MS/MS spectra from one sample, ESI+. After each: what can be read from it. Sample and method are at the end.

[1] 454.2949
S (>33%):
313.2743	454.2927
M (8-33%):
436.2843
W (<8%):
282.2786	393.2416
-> Lipid: LPE 16:0 (C21H44NO7P, [M+H]+). RT 98 s.
Peaks: 282.2786 C18H36NO+ | 313.2743 C19H37O3+ | 393.2416 C19H38O6P+ loss of C2H7NO | 436.2843 C21H43NO6P+ loss of H2O | 454.2927 precursor

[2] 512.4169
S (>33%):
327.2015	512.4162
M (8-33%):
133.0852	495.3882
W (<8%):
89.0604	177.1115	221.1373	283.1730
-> C26H58NO8+; most likely C26H54O8 as [M+NH4]+. No structure assigned. Estimated probability 0.97. RT 98 s.
Peaks: 89.0604 C4H9O2+ | 133.0852 C6H13O3+ | 177.1115 C8H17O4+ | 221.1373 C10H21O5+ | 327.2015 C14H31O8+ | 495.3882 C26H55O8+ loss of NH3 | 512.4162 precursor
Structure candidates for C26H54O8 [M+NH4]+, most likely first: Dodecylheptaglycol, CCCCCCCCCCCCOCCOCCOCCOCCOCCOCCOCCO 0.18 | CCCCCCCCCCC(C)OCCOCCOCCOCCOCCOCCOCCO (in silico) 0.07 | CCCCCCCC(CCCC)OCCOCCOCCOCCOCCOCCOCCO 0.06 | not listed 0.69

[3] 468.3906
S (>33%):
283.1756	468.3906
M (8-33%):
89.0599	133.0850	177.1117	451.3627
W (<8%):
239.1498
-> C24H54NO7+; most likely C24H50O7 as [M+NH4]+. No structure assigned. Estimated probability 0.98. RT 100 s.
Peaks: 283.1756 C12H27O7+ | 451.3627 C24H51O7+ loss of NH3 | 468.3906 precursor
Structure candidates for C24H50O7 [M+NH4]+, most likely first: Hexaethylene glycol monododecyl ether, CCCCCCCCCCCCOCCOCCOCCOCCOCCOCCO 0.45 | CCCCCCCCCCC(C)OCCOCCOCCOCCOCCOCCO (in silico) 0.04 | CCCCCCCC(CCCC)OCCOCCOCCOCCOCCOCCO 0.03 | not listed 0.48

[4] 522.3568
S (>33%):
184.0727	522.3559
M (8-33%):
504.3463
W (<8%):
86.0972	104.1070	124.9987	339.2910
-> Fragments are those of a lysophosphatidylcholine. Mass fits LPC 18:1, C26H52NO7P, as [M+H]+. RT 104 s.
Peaks: 104.1070 C5H14NO+ | 184.0727 C5H15NO4P+ | 339.2910 C21H39O3+ | 504.3463 C26H51NO6P+ loss of H2O | 522.3559 precursor

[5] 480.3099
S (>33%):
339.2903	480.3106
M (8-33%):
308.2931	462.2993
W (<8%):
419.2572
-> LPE 18:1, C23H46NO7P, [M+H]+; lysophosphatidylethanolamine by its class-specific fragments. RT 113 s.
Peaks: 339.2903 C21H39O3+ | 419.2572 C21H40O6P+ loss of C2H7NO | 462.2993 C23H45NO6P+ loss of H2O | 480.3106 precursor

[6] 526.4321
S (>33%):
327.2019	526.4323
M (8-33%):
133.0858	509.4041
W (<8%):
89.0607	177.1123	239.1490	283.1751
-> C27H60NO8+; most likely C27H56O8 as [M+NH4]+. No structure assigned. Estimated probability 0.92. RT 116 s.
Peaks: 283.1751 C12H27O7+ | 327.2019 C14H31O8+ | 509.4041 C27H57O8+ loss of NH3 | 526.4323 precursor

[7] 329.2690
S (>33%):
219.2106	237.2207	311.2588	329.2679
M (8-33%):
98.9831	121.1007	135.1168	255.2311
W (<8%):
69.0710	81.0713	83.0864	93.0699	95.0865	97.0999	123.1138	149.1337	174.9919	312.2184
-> Composition C19H37O4+; not identified further. Estimated probability 1.00. RT 118 s.
Peaks: 83.0864 C6H11+ | 93.0699 C7H9+ | 95.0865 C7H11+ | 121.1007 C9H13+ | 135.1168 C10H15+ | 219.2106 C16H27+ | 237.2207 C16H29O+ loss of C3H8O3 | 255.2311 C16H31O2+ loss of C3H6O2 | 311.2588 C19H35O3+ loss of H2O | 329.2679 precursor

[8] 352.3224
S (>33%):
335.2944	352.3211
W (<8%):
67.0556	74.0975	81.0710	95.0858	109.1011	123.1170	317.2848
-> Composition C22H42NO2+; not identified further. Estimated probability 0.99. RT 121 s.
Peaks: 95.0858 C7H11+ | 109.1011 C8H13+ | 123.1170 C9H15+ | 317.2848 C22H37O+ loss of H2O + NH3 | 335.2944 C22H39O2+ loss of NH3 | 352.3211 precursor

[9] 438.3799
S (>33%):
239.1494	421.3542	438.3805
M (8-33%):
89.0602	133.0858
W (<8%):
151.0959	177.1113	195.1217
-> C23H52NO6+; most likely C23H48O6 as [M+NH4]+. No structure assigned. Estimated probability 0.98. RT 125 s.
Peaks: 239.1494 C10H23O6+ | 421.3542 C23H49O6+ loss of NH3 | 438.3805 precursor
Structure candidates for C23H48O6 [M+NH4]+, most likely first: 2-[2-[2-[2-(2-tridecoxyethoxy)ethoxy]ethoxy]ethoxy]ethanol, CCCCCCCCCCCCCOCCOCCOCCOCCOCCO 0.20 | CCCCCCCCCCCC(C)OCCOCCOCCOCCOCCO (in silico) 0.08 | CC(C)CC(C)CCCC(C)CCOCCOCCOCCOCCOCCO 0.03 | not listed 0.69

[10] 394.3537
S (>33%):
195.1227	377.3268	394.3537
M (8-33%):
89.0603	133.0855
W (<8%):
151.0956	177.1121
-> C21H48NO5+; most likely C21H44O5 as [M+NH4]+. No structure assigned. Estimated probability 0.95. RT 131 s.
Peaks: 195.1227 C8H19O5+ | 377.3268 C21H45O5+ loss of NH3 | 394.3537 precursor
Structure candidates for C21H44O5 [M+NH4]+, most likely first: 2-[2-[2-(2-tridecoxyethoxy)ethoxy]ethoxy]ethanol, CCCCCCCCCCCCCOCCOCCOCCOCCO 0.26 | 2-[2-[2-[2-(11-methyldodecoxy)ethoxy]ethoxy]ethoxy]ethanol, CC(C)CCCCCCCCCCOCCOCCOCCOCCO 0.03 | not listed 0.71

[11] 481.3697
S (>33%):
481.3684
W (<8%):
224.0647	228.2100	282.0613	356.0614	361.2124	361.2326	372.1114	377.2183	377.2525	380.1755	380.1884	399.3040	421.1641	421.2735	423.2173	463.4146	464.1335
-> No confident match or formula. RT 133 s.

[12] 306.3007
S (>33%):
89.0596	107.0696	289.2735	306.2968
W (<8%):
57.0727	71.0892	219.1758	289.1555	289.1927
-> C17H40NO3+; most likely C17H36O3 as [M+NH4]+. No structure assigned. Likely class: Organooxygen compounds. Estimated probability 0.95. RT 141 s.
Peaks: 107.0696 C4H11O3+ | 289.2735 C17H37O3+ loss of NH3 | 306.2968 precursor
Structure candidates for C17H36O3 [M+NH4]+, most likely first: 2-(2-tridecoxyethoxy)ethanol, CCCCCCCCCCCCCOCCOCCO 0.44 | 2-[2-(11-methyldodecoxy)ethoxy]ethanol, CC(C)CCCCCCCCCCOCCOCCO 0.03 | not listed 0.53

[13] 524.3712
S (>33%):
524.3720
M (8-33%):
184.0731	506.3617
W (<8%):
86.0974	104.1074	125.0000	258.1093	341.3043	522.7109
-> Fragments are those of a lysophosphatidylcholine. Mass fits LPC 18:0, C26H54NO7P, as [M+H]+. The spectrum gives chain length, not branching or attachment site. RT 142 s.
Peaks: 104.1074 C5H14NO+ | 125.0000 C2H6O4P+ | 184.0731 C5H15NO4P+ | 341.3043 C21H41O3+ | 506.3617 C26H53NO6P+ loss of H2O | 524.3720 precursor

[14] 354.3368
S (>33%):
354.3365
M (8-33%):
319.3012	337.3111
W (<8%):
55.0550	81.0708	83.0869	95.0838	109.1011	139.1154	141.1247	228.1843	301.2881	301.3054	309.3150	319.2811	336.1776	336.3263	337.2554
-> Composition C22H44NO2+; not identified further. Estimated probability 0.99. RT 148 s.
Peaks: 55.0550 C4H7+ | 81.0708 C6H9+ | 109.1011 C8H13+ | 301.2881 C22H37+ loss of 2 H2O + NH3 | 309.3150 C21H41O+ loss of CH3NO | 319.3012 C22H39O+ loss of H2O + NH3 | 336.3263 C22H42NO+ loss of H2O | 337.3111 C22H41O2+ loss of NH3 | 354.3365 precursor

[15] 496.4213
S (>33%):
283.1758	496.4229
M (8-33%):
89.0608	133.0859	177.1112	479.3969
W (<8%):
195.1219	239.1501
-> C26H58NO7+; most likely C26H54O7 as [M+NH4]+. No structure assigned. Likely class: Organooxygen compounds. Estimated probability 0.99. RT 149 s.
Peaks: 283.1758 C12H27O7+ | 479.3969 C26H55O7+ loss of NH3 | 496.4229 precursor
Structure candidates for C26H54O7 [M+NH4]+, most likely first: 3,6,9,12,15,18-Hexaoxadotriacontan-1-ol, CCCCCCCCCCCCCCOCCOCCOCCOCCOCCOCCO 0.30 | CCCCCCCCCCCCC(C)OCCOCCOCCOCCOCCOCCO (in silico) 0.07 | not listed 0.63

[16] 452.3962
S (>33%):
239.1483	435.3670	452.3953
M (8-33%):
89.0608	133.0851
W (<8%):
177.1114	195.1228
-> C24H54NO6+; most likely C24H50O6 as [M+NH4]+. No structure assigned. Estimated probability 0.98. RT 151 s.
Peaks: 239.1483 C10H23O6+ | 435.3670 C24H51O6+ loss of NH3 | 452.3953 precursor
Structure candidates for C24H50O6 [M+NH4]+, most likely first: CCCCCCCCCCCCCCOCCOCCOCCOCCOCCO 0.43 | CCCCCCCCCCCCC(C)OCCOCCOCCOCCOCCO (in silico) 0.05 | not listed 0.52

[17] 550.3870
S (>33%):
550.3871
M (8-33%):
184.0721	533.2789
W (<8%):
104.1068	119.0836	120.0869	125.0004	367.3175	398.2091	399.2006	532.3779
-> LPC 20:1, C28H56NO7P, [M+H]+; lysophosphatidylcholine by its class-specific fragments. Double-bond position and branching are not determined. RT 154 s.
Peaks: 104.1068 C5H14NO+ | 125.0004 C2H6O4P+ | 184.0721 C9H12O4+• | 532.3779 C28H55NO6P+ loss of H2O | 550.3871 precursor

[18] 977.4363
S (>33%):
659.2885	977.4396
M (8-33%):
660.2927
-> Unassigned. RT 157 s.

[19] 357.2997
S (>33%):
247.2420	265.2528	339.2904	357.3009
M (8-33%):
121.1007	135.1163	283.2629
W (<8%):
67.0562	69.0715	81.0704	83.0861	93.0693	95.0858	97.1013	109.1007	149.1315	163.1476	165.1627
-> [M+H]+ of MG 18:1, C21H40O4; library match, given at the level the spectrum supports. RT 167 s.
Peaks: 81.0704 C6H9+ | 83.0861 C6H11+ | 93.0693 C7H9+ | 95.0858 C7H11+ | 97.1013 C7H13+ | 109.1007 C8H13+ | 121.1007 C9H13+ | 135.1163 C10H15+ | 163.1476 C12H19+ | 247.2420 C18H31+ | 265.2528 C18H33O+ loss of C3H8O3 | 283.2629 C18H35O2+ loss of C3H6O2 | 339.2904 C21H39O3+ loss of H2O | 357.3009 precursor

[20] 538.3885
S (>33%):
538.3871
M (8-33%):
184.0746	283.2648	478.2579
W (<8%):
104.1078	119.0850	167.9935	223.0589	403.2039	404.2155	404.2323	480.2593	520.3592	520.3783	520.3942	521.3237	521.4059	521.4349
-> LPC 19:0, C27H56NO7P, [M+H]+; lysophosphatidylcholine by its class-specific fragments. RT 173 s.
Peaks: 104.1078 C5H14NO+ | 119.0850 C9H11+ | 283.2648 C18H35O2+ | 520.3783 C27H55NO6P+ loss of H2O | 538.3871 precursor

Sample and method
Sample origin: Homo sapiens
Study design: Lipidomics of HuH-7_Lok liver cell lines with stable overexpression or shRNA knockdown of NAFLD-associated genes such as PNPLA3, GCKR, PPP1R3B and TM6SF2. All cells were loaded with oleate-BSA before collection. The design compares modified lines with vector or non-targeting controls.
This injection: genotype: PNPLA3 wild type overexpression; strain: HuH-7_Lok; medium: delipidated serum DMEM; dose: 200 µM oleate for 24 h; material: HuH-7_Lok liver cell line cells; treatment: BSA-oleate
Title: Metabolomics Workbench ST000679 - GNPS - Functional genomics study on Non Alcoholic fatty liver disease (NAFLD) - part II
